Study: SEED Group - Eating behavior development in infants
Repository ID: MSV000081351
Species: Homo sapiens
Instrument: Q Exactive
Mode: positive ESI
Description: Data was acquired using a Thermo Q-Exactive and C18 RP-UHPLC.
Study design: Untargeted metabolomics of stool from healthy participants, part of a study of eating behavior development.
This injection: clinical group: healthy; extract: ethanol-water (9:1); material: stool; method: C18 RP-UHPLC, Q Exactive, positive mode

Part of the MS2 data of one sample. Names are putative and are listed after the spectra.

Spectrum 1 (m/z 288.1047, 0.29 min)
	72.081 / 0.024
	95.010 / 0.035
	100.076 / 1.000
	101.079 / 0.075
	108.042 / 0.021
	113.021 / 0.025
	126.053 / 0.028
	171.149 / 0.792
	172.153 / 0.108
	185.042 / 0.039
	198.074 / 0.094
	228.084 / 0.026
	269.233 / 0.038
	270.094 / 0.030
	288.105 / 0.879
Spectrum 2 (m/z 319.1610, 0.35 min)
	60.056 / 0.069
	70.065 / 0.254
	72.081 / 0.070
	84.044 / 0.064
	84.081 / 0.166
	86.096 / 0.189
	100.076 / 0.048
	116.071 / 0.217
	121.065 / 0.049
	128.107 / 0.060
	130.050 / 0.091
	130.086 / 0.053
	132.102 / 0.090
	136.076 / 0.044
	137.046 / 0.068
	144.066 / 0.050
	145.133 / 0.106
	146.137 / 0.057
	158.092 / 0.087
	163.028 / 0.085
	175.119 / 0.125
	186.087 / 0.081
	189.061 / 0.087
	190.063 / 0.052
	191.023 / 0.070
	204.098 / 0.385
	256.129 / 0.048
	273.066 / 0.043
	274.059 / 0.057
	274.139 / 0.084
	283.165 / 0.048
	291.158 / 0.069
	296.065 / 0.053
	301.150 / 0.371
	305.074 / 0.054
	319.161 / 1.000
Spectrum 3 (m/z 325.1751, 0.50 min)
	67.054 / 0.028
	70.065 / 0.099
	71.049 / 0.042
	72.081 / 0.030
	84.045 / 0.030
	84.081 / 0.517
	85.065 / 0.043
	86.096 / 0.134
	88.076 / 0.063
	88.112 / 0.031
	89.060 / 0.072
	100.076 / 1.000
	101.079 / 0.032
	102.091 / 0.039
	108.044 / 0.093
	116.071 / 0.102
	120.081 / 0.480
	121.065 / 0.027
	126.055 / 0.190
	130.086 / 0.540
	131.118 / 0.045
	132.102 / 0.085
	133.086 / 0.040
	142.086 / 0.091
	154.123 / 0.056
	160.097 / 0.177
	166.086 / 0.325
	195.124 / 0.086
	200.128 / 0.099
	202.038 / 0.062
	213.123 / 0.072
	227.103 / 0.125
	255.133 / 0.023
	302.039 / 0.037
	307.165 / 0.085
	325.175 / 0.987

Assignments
1 (288.1047): Likely formula C10H19NO7 ([M+Na]+, ion C10H19NNaO7+).
2 (319.1610): Likely formula C12H22N4O6 ([M+H]+, ion C12H23N4O6+). Class: Carboxylic acids and derivatives. Estimated probability 0.94.
Ranked candidates for C12H22N4O6 [M+H]+: Imidazolone A, NC(CCCN=C1NC(=O)C(CC(O)C(O)CO)N1)C(=O)O (18%) | N=C(NCCCC(N)C(=O)O)NC(CCCC(=O)O)C(=O)O (16%) | CC1(O)NC(=NCCCC(N)C(=O)O)NC(C)(C(=O)O)C1O (7%) | NC1=NC(CC(O)C(O)CO)C(=O)N1CCCC(N)C(=O)O (6%) | N=C1NC(=O)C(CC(O)C(O)CO)N1CCCC(N)C(=O)O (6%) | something else (47%)
3 (325.1751): Best ion formula, uncertain: C16H25N2O5+. Estimated probability 0.53.
